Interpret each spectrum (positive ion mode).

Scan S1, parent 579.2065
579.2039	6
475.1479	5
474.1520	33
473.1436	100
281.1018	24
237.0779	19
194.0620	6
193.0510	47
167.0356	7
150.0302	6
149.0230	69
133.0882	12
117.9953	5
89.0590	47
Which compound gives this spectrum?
Likely formula C28H34O13 ([M+H]+, ion C28H35O13+). Confidence 0.90. Elutes at 4.0 min.
Peak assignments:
579.2039: C28H35O13+ precursor
474.1520: C24H26O10+•
473.1436: C24H25O10+
281.1018: C14H17O6+
149.0230: C8H5O3+
89.0590: C4H9O2+
Ranked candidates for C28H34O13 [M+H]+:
O=C(OCCOCCO)c1ccccc1C(=O)OCCOCCOC(=O)c1ccccc1C(=O)OCCOCCO: 0.24
not listed: 0.76

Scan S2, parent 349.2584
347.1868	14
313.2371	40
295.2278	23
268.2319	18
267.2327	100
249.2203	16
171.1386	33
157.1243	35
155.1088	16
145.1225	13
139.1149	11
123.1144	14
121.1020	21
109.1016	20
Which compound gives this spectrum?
Composition C18H37O6+; not identified further. Another ion of the same compound would help confirm this. Confidence 0.90. Elutes at 4.2 min.
Peak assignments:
313.2371: C18H33O4+
295.2278: C18H31O3+
267.2327: C17H31O2+
249.2203: C17H29O+
171.1386: C10H19O2+
145.1225: C8H17O2+
109.1016: C8H13+

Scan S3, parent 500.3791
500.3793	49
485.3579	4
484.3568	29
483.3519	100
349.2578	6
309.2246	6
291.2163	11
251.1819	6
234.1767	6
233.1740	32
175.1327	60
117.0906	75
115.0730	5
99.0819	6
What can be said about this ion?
PPG (8), CC(O)COC(C)COC(C)COC(C)COC(C)COC(C)COC(C)COC(C)CO or a close isomer (C24H50O9, [M+NH4]+). Confidence 0.92. Elutes at 4.3 min.
Peak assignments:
500.3793: C24H54NO9+ precursor
483.3519: C24H51O9+
309.2246: C15H33O6+
233.1740: C12H25O4+
175.1327: C9H19O3+
117.0906: C6H13O2+
Ranked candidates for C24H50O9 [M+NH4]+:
PPG (8), CC(O)COC(C)COC(C)COC(C)COC(C)COC(C)COC(C)COC(C)CO: 0.45
CC(O)COC(C)COC(C)COC(C)COCC(C)OCC(C)OCC(C)OCC(C)O: 0.08
OCCCOCCCOCCCOCCCOCCCOCCCOCCCOCCCO: 0.04
not listed: 0.43

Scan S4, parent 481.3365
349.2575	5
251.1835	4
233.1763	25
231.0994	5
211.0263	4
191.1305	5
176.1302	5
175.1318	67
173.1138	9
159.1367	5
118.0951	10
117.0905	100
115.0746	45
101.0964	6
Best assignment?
Composition C24H49O9+; not identified further. Confidence 0.93. Elutes at 4.5 min.
Peak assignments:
349.2575: C18H37O6+
251.1835: C12H27O5+
175.1318: C9H19O3+
159.1367: C9H19O2+
117.0905: C6H13O2+
115.0746: C6H11O2+
101.0964: C6H13O+

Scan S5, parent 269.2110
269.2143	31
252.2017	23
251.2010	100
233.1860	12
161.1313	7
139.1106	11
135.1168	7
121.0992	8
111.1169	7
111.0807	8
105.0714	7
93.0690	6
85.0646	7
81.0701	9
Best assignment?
Composition C16H29O3+; not identified further. Confidence 0.98. Elutes at 4.6 min.
Peak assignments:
251.2010: C16H27O2+
139.1106: C9H15O+
135.1168: C10H15+
111.1169: C8H15+
111.0807: C7H11O+
93.0690: C7H9+
85.0646: C5H9O+
81.0701: C6H9+

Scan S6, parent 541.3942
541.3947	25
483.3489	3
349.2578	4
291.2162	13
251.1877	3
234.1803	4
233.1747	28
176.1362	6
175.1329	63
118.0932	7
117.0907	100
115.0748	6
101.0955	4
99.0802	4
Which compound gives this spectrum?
Composition C27H57O10+; not identified further. Class: Organooxygen compounds. Confidence 1.00. Elutes at 4.6 min.
Peak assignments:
541.3947: C27H57O10+ precursor
291.2162: C15H31O5+
233.1747: C12H25O4+
175.1329: C9H19O3+
117.0907: C6H13O2+
115.0748: C6H11O2+
101.0955: C6H13O+

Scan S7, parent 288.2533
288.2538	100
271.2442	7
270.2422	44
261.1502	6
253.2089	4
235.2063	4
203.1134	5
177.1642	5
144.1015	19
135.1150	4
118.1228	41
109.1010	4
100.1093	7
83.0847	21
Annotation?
Likely formula C16H33NO3 ([M+H]+, ion C16H34NO3+). Class: Fatty Acyls. Confidence 0.92. Elutes at 4.7 min.
Peak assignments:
288.2538: C16H34NO3+ precursor
270.2422: C16H32NO2+
235.2063: C16H27O+
177.1642: C13H21+
144.1015: C7H14NO2+
118.1228: C6H16NO+
109.1010: C8H13+
83.0847: C6H11+

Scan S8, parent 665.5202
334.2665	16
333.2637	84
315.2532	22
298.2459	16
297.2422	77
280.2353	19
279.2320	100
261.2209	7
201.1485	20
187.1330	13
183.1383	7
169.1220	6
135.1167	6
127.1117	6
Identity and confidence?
Composition C36H73O10+; not identified further. Class: Fatty Acyls. Confidence 0.99. Elutes at 4.7 min.
Peak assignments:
333.2637: C18H37O5+
315.2532: C18H35O4+
297.2422: C18H33O3+
279.2320: C18H31O2+
261.2209: C18H29O+
201.1485: C11H21O3+
187.1330: C10H19O3+
183.1383: C11H19O2+
169.1220: C10H17O2+
135.1167: C10H15+
127.1117: C8H15O+

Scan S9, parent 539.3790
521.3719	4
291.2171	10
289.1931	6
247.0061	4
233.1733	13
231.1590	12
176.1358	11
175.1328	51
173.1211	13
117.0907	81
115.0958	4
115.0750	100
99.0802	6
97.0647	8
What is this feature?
Composition C27H55O10+; not identified further. Confidence 0.90. Elutes at 4.8 min.
Peak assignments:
291.2171: C15H31O5+
289.1931: C22H25+
233.1733: C12H25O4+
231.1590: C12H23O4+
175.1328: C9H19O3+
117.0907: C6H13O2+
115.0750: C6H11O2+
99.0802: C6H11O+
97.0647: C6H9O+

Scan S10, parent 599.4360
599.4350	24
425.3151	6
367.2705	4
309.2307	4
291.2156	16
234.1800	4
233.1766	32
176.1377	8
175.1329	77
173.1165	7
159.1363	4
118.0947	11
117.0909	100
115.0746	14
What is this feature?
PPG (10), CC(O)COC(C)COC(C)COC(C)COC(C)COC(C)COC(C)COC(C)COC(C)COC(C)CO or a close isomer (C30H62O11, [M+H]+). Class: Organooxygen compounds. Confidence 0.94. Elutes at 4.9 min.
Peak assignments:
599.4350: C30H63O11+ precursor
291.2156: C15H31O5+
175.1329: C9H19O3+
173.1165: C9H17O3+
117.0909: C6H13O2+
115.0746: C6H11O2+
Ranked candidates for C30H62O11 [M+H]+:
PPG (10), CC(O)COC(C)COC(C)COC(C)COC(C)COC(C)COC(C)COC(C)COC(C)COC(C)CO: 0.43
CC(O)COC(C)COC(C)COC(C)COC(C)COCC(C)OCC(C)OCC(C)OCC(C)OCC(C)O: 0.13
not listed: 0.44

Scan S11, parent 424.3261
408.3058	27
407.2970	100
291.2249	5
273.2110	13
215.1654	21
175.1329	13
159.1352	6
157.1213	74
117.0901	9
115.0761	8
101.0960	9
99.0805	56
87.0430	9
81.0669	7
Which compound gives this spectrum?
Composition C21H46NO7+; not identified further. Confidence 0.98. Elutes at 4.9 min.
Peak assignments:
407.2970: C21H43O7+
215.1654: C15H21N+•
175.1329: C9H19O3+
157.1213: C9H17O2+
117.0901: C6H13O2+
115.0761: C6H11O2+
101.0960: C6H13O+
99.0805: C6H11O+
87.0430: C4H7O2+

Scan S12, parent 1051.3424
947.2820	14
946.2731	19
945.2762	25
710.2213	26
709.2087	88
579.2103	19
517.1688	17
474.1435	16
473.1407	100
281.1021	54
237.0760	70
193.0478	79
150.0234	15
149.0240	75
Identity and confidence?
Composition C52H59O23+; not identified further. Class: Benzene and substituted derivatives. Confidence 0.90. Elutes at 5.2 min.
Peak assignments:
947.2820: C44H51O23+
946.2731: C44H50O23+•
945.2762: C48H49O20+
709.2087: C36H37O15+
579.2103: C21H39O18+
517.1688: C26H29O11+
473.1407: C24H25O10+
281.1021: C14H17O6+
237.0760: C12H13O5+
149.0240: C8H5O3+
Ranked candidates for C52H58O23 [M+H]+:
Cochphthester G, O=C(OCCOCCO)c1ccccc1C(=O)OCCOCCOC(=O)c1ccccc1C(=O)OCCOCCOC(=O)c1ccccc1C(=O)OCCOCCOC(=O)c1ccccc1C(=O)OCCOCCO: 0.20
not listed: 0.80

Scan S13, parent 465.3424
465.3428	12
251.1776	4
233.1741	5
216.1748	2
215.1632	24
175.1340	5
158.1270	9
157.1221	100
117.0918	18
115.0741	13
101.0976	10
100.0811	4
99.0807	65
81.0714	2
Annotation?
Composition C24H49O8+; not identified further. Confidence 0.98. Elutes at 5.3 min.
Peak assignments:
465.3428: C24H49O8+ precursor
233.1741: C12H25O4+
215.1632: C12H23O3+
157.1221: C9H17O2+
115.0741: C6H11O2+
99.0807: C6H11O+

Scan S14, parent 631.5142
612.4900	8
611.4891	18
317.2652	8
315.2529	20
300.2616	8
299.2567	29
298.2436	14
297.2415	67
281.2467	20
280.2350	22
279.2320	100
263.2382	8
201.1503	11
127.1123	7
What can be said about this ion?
Likely formula C36H70O8 ([M+H]+, ion C36H71O8+). Class: Fatty Acyls. Confidence 0.96. Elutes at 5.5 min.
Peak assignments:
315.2529: C18H35O4+
299.2567: C18H35O3+
297.2415: C18H33O3+
281.2467: C18H33O2+
279.2320: C18H31O2+
127.1123: C8H15O+

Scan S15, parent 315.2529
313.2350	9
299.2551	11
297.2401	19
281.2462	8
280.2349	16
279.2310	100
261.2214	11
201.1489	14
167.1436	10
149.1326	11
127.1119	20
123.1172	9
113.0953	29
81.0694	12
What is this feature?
Composition C18H35O4+; not identified further. Confidence 1.00. Possibly an in-source product of S14. Elutes at 5.5 min.
Peak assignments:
297.2401: C18H33O3+
279.2310: C18H31O2+
261.2214: C18H29O+
201.1489: C11H21O3+
167.1436: C11H19O+
149.1326: C11H17+
127.1119: C8H15O+
123.1172: C9H15+
113.0953: C7H13O+
81.0694: C6H9+

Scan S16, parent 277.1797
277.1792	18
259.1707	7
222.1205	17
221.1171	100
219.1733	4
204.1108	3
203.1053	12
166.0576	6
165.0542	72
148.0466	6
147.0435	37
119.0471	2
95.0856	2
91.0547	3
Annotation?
Composition C17H25O3+; not identified further. Class: Cinnamic acids and derivatives. Confidence 1.00. Elutes at 5.6 min.
Peak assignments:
277.1792: C17H25O3+ precursor
221.1171: C13H17O3+
219.1733: C15H23O+
203.1053: C13H15O2+
165.0542: C9H9O3+
147.0435: C9H7O2+

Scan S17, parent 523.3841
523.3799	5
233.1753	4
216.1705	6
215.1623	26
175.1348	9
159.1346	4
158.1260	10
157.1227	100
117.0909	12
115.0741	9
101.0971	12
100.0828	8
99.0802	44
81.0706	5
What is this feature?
Composition C27H55O9+; not identified further. Class: Organooxygen compounds. Confidence 1.00. Elutes at 5.6 min.
Peak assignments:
523.3799: C27H55O9+ precursor
233.1753: C12H25O4+
157.1227: C9H17O2+
117.0909: C6H13O2+
99.0802: C6H11O+
81.0706: C6H9+

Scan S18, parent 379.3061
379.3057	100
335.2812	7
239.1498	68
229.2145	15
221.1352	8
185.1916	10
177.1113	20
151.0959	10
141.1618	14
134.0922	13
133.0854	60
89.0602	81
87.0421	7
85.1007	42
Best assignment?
Composition C20H43O6+; not identified further. Class: Organooxygen compounds. Confidence 1.00. Elutes at 5.7 min.
Peak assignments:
379.3057: C20H43O6+ precursor
239.1498: C10H23O6+
229.2145: C14H29O2+
177.1113: C8H17O4+
151.0959: C6H15O4+
133.0854: C6H13O3+
89.0602: C4H9O2+
85.1007: C6H13+

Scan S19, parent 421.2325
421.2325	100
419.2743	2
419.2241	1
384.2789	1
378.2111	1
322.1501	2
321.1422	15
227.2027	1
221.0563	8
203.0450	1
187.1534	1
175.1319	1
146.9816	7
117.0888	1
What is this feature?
C18H39O7P, [M+Na]+: Tri(butoxyethyl)phosphate or an isomer (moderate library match). CCCCOCCOP(=O)(OCCOCCCC)OCCOCCCC. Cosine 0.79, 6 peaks. Elutes at 6.1 min.
Peak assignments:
421.2325: C18H39NaO7P+ precursor
321.1422: C12H27NaO6P+
146.9816: C2H5NaO4P+

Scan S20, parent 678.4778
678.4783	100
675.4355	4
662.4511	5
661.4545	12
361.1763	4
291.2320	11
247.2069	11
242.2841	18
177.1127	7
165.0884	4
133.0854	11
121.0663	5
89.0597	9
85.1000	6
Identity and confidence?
Composition C35H68NO11+; not identified further. Confidence 0.98. Elutes at 6.3 min.
Peak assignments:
678.4783: C35H68NO11+ precursor
661.4545: C35H65O11+
291.2320: C19H31O2+
242.2841: C16H36N+
177.1127: C8H17O4+
133.0854: C6H13O3+
89.0597: C4H9O2+
85.1000: C6H13+

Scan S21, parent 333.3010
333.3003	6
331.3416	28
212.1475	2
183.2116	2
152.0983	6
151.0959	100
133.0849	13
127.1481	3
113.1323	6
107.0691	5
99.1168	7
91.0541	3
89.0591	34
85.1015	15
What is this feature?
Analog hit: Triethylene Glycol Monododecyl Ether | CCCCCCCCCCCCOCCOCCOCCO | [M+H]+ | delta +14.0157 | +CH2. (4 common, 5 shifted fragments) That gives C19H40O4 ([M+H]+). Probably one more CH2 (methylated form or homolog); the site is not known. The scaffold is a hypothesis. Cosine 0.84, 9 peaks. Elutes at 6.7 min.
Peak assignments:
333.3003: C19H41O4+ precursor
151.0959: C6H15O4+
127.1481: C9H19+
113.1323: C8H17+
107.0691: C4H11O3+
99.1168: C7H15+
85.1015: C6H13+

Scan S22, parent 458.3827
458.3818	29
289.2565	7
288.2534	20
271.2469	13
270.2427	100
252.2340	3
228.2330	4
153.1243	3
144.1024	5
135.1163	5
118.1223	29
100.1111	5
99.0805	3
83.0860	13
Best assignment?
Likely formula C26H51NO5 ([M+H]+, ion C26H52NO5+). Class: Fatty Acyls. Confidence 0.95. Elutes at 6.9 min.
Peak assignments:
458.3818: C26H52NO5+ precursor
288.2534: C16H34NO3+
270.2427: C16H32NO2+
144.1024: C7H14NO2+
135.1163: C10H15+
118.1223: C6H16NO+
100.1111: C6H14N+
83.0860: C6H11+

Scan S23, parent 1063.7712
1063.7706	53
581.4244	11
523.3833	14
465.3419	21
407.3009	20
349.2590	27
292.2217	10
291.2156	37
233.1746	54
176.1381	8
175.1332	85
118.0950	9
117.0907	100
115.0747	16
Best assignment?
Likely formula C54H110O19 ([M+H]+, ion C54H111O19+). Confidence 0.92. Elutes at 7.0 min.
Peak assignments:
1063.7706: C54H111O19+ precursor
465.3419: C24H49O8+
407.3009: C21H43O7+
349.2590: C18H37O6+
291.2156: C15H31O5+
233.1746: C12H25O4+
175.1332: C9H19O3+
117.0907: C6H13O2+
115.0747: C6H11O2+
Ranked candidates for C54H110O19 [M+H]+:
CC(O)COC(C)COC(C)COC(C)COC(C)COC(C)COC(C)COC(C)COC(C)COC(C)COC(C)COC(C)COC(C)COC(C)COC(C)COC(C)COC(C)COC(C)CO: 0.24
not listed: 0.76

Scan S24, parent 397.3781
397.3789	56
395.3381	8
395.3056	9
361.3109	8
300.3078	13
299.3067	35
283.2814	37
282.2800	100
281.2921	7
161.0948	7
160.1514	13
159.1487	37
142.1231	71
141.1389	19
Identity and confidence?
Likely formula C24H48N2O2 ([M+H]+, ion C24H49N2O2+). Class: Fatty Acyls. Confidence 0.93. Elutes at 7.5 min.
Peak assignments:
397.3789: C24H49N2O2+ precursor
299.3067: C18H39N2O+
282.2800: C18H36NO+
161.0948: C11H13O+
159.1487: C8H19N2O+
142.1231: C8H16NO+
141.1389: C8H17N2+
Ranked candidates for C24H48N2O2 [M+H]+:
CCCCCCCCCCCCCCCC(=O)NCCNC(=O)CCCCC (in silico): 0.13
not listed: 0.87

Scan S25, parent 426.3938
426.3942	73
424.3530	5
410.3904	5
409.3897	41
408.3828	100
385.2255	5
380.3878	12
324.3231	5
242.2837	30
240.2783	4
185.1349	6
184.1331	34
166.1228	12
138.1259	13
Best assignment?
Likely formula C26H51NO3 ([M+H]+, ion C26H52NO3+). Class: Fatty Acyls. Confidence 0.97. Elutes at 7.8 min.
Peak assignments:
426.3942: C26H52NO3+ precursor
408.3828: C26H50NO2+
380.3878: C25H50NO+
242.2837: C16H36N+
184.1331: C10H18NO2+
166.1228: C10H16NO+
Ranked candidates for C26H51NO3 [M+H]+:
CCCCCCCCCCCCCCCCNC(=O)CCCCCCCCC(=O)O (in silico): 0.18
not listed: 0.82

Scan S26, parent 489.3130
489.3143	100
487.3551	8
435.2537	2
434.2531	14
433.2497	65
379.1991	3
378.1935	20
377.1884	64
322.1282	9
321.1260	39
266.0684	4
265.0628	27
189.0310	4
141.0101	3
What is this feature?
Likely formula C29H45O4P ([M+H]+, ion C29H46O4P+). Class: Organic phosphoric acids and derivatives. Confidence 0.93. Elutes at 7.8 min.
Peak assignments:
489.3143: C29H46O4P+ precursor
433.2497: C25H38O4P+
377.1884: C21H30O4P+
321.1260: C17H22O4P+
189.0310: C7H10O4P+
Ranked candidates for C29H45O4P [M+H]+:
bis(2,4-ditert-butylphenyl) methyl phosphate, COP(=O)(Oc1ccc(C(C)(C)C)cc1C(C)(C)C)Oc1ccc(C(C)(C)C)cc1C(C)(C)C: 0.30
Cc1cc(C(C)(C)C)c(OP(=O)(O)Oc2ccc(C(C)(C)C)cc2C(C)(C)C)c(C(C)(C)C)c1 (in silico): 0.08
not listed: 0.62

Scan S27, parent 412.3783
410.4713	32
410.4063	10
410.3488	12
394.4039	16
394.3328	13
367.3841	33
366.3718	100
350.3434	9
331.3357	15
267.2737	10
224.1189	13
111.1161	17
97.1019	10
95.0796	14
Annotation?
Composition C25H50NO3+; not identified further. Confidence 0.94. Elutes at 8.2 min.
Peak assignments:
366.3718: C24H48NO+
331.3357: C24H43+
111.1161: C8H15+
97.1019: C7H13+

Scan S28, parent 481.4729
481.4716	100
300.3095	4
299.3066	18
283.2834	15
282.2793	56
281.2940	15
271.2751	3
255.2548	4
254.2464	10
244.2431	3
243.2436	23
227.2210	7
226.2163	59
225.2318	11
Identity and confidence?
Likely formula C30H60N2O2 ([M+H]+, ion C30H61N2O2+). Confidence 0.95. Elutes at 9.1 min.
Peak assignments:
481.4716: C30H61N2O2+ precursor
299.3066: C18H39N2O+
282.2793: C18H36NO+
281.2940: C18H37N2+
271.2751: C16H35N2O+
254.2464: C16H32NO+
243.2436: C14H31N2O+
226.2163: C14H28NO+
225.2318: C14H29N2+
Ranked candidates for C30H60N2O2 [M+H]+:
CCCCCCCCCCCCCCCC(=O)NCCNC(=O)CCCCCCCCCCC (in silico): 0.18
not listed: 0.82

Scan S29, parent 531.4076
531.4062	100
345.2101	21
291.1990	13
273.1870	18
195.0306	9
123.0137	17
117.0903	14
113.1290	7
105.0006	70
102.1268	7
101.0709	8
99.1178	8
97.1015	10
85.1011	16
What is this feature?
C30H58O5S, [M+H]+: C(CCC)CC(O)CCCCCCOC(=O)CCSCCC(=O)OCCCCCCCCCCCC or an isomer (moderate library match). Chain isomers are possible. Elutes at 9.1 min.
Peak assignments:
531.4062: C30H59O5S+ precursor
345.2101: C18H33O4S+
291.1990: C15H31O3S+
273.1870: C15H29O2S+
105.0006: C3H5O2S+
97.1015: C7H13+
85.1011: C6H13+

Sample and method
Instrument: maXis
Study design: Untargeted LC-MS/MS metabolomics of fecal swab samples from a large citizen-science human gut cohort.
Run type: blank
Study: AmericanGut3K dataset
